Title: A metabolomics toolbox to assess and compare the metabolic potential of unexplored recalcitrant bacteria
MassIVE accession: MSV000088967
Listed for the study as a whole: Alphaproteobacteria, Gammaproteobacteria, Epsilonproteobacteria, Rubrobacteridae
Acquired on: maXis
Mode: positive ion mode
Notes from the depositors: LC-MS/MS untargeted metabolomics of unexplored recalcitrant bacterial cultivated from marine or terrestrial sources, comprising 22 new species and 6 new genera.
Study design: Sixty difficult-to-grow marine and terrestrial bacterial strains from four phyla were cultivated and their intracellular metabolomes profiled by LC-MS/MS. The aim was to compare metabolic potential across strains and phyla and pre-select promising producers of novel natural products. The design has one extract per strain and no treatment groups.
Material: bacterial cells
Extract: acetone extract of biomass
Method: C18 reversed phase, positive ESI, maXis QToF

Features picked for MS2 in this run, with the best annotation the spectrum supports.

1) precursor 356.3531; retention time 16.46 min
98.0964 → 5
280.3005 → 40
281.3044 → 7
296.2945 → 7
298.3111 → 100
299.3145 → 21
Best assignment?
Likely formula C22H45NO2 ([M+H]+, ion C22H46NO2+).
Annotated peaks: m/z 98.0964 C6H12N+ | m/z 280.3005 C19H38N+ loss of C3H8O2 | m/z 296.2945 C19H38NO+ loss of C3H8O | m/z 298.3111 C19H40NO+ loss of C3H6O

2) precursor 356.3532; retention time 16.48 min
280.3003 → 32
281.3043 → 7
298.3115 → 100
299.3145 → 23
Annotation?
Likely formula C22H45NO2 ([M+H]+, ion C22H46NO2+).
Annotated peaks: m/z 280.3003 C19H38N+ loss of C3H8O2 | m/z 298.3115 C19H40NO+ loss of C3H6O

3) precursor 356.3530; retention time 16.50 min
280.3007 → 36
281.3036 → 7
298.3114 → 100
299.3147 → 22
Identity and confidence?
Likely formula C22H45NO2 ([M+H]+, ion C22H46NO2+).
Annotated peaks: m/z 280.3007 C19H38N+ loss of C3H8O2 | m/z 298.3114 C19H40NO+ loss of C3H6O

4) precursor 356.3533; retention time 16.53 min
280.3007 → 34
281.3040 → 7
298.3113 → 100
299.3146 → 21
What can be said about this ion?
Likely formula C22H45NO2 ([M+H]+, ion C22H46NO2+).
Annotated peaks: m/z 280.3007 C19H38N+ loss of C3H8O2 | m/z 298.3113 C19H40NO+ loss of C3H6O

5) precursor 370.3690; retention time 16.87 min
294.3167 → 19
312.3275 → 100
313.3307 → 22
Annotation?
Likely formula C23H47NO2 ([M+H]+, ion C23H48NO2+).
Annotated peaks: m/z 294.3167 C20H40N+ loss of C3H8O2 | m/z 312.3275 C20H42NO+ loss of C3H6O

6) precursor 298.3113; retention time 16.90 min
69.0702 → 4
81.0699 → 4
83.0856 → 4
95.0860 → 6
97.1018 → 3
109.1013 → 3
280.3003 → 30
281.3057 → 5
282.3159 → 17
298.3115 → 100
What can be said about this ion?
Likely formula C19H39NO ([M+H]+, ion C19H40NO+).
Annotated peaks: m/z 69.0702 C5H9+ | m/z 81.0699 C6H9+ | m/z 83.0856 C6H11+ | m/z 95.0860 C7H11+ | m/z 97.1018 C7H13+ | m/z 109.1013 C8H13+ | m/z 280.3003 C19H38N+ loss of H2O | m/z 298.3115 C19H40NO+ precursor

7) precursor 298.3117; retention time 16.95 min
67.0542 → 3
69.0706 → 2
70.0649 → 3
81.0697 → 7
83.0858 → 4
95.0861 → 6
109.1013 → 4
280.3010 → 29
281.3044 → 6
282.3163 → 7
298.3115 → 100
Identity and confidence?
Likely formula C19H39NO ([M+H]+, ion C19H40NO+).
Annotated peaks: m/z 67.0542 C5H7+ | m/z 69.0706 C5H9+ | m/z 70.0649 C4H8N+ | m/z 81.0697 C6H9+ | m/z 83.0858 C6H11+ | m/z 95.0861 C7H11+ | m/z 109.1013 C8H13+ | m/z 280.3010 C19H38N+ loss of H2O | m/z 298.3115 C19H40NO+ precursor

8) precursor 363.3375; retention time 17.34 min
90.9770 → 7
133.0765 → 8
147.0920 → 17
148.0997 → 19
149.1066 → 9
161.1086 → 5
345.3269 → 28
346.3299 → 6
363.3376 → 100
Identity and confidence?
Level 4: C23H42N2O | [M+H]+.
Annotated peaks: m/z 133.0765 C8H9N2+ | m/z 147.0920 C9H11N2+ | m/z 148.0997 C9H12N2+• | m/z 149.1066 C9H13N2+ | m/z 345.3269 C23H41N2+ loss of H2O | m/z 363.3376 C23H43N2O+ precursor

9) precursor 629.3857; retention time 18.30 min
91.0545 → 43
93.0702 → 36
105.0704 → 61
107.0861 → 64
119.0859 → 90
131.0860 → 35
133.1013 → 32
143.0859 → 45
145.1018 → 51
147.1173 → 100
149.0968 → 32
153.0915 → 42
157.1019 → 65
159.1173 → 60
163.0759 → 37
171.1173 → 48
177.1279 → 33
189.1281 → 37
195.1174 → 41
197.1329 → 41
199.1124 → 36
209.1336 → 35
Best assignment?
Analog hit: Astaxanthin | CC(C=CC=C(C)C=CC1C(C)C(=O)C(=O)CC1(C)C)=CC=CC=C(C)C=CC=C(C)C=CC1C(C)C(=O)C(=O)CC1(C)C | [M+H]+ | delta +31.9898 | +O2. That gives C40H52O6 ([M+H]+). The scaffold is a hypothesis.
Annotated peaks: m/z 93.0702 C7H9+ | m/z 105.0704 C8H9+ | m/z 107.0861 C8H11+ | m/z 119.0859 C9H11+ | m/z 131.0860 C10H11+ | m/z 133.1013 C10H13+ | m/z 143.0859 C11H11+ | m/z 145.1018 C11H13+ | m/z 147.1173 C11H15+ | m/z 153.0915 C9H13O2+ | m/z 157.1019 C12H13+ | m/z 159.1173 C12H15+ | m/z 163.0759 C10H11O2+ | m/z 171.1173 C13H15+ | m/z 189.1281 C13H17O+ | m/z 195.1174 C15H15+ | m/z 197.1329 C15H17+ | m/z 209.1336 C16H17+

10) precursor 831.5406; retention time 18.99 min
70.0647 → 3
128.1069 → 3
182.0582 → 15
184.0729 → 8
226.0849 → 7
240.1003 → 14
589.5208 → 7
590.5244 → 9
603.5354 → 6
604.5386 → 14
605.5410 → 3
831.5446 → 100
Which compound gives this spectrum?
Unknown.

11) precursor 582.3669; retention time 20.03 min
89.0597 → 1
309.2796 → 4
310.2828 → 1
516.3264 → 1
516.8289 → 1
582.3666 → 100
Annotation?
Unknown.

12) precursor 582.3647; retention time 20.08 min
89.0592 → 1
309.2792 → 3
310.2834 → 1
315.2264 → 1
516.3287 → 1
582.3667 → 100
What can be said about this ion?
No confident match or formula.

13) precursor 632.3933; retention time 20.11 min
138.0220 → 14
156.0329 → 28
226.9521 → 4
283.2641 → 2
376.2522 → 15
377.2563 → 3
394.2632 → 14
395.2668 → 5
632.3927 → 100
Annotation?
Not annotated.

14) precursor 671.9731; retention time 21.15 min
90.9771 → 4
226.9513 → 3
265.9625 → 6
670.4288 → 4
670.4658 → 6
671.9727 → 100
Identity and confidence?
Unassigned.

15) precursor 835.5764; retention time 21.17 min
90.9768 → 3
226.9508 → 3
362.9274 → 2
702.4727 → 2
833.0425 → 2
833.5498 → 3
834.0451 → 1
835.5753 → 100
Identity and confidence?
Unknown.

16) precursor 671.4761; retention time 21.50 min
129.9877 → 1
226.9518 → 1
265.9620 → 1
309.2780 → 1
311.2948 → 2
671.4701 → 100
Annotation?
Unassigned.

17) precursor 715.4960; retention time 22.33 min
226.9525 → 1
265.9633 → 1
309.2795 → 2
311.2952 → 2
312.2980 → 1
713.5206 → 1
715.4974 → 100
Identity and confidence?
No confident match or formula.

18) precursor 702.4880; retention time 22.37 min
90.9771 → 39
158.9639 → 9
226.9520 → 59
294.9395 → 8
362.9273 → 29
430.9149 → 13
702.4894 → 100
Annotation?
Not annotated.

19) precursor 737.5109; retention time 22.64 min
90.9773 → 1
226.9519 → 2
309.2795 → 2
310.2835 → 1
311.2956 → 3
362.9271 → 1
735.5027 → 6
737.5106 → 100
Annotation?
Not annotated.

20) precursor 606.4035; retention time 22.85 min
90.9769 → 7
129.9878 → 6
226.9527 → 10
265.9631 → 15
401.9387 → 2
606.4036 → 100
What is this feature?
Unknown.
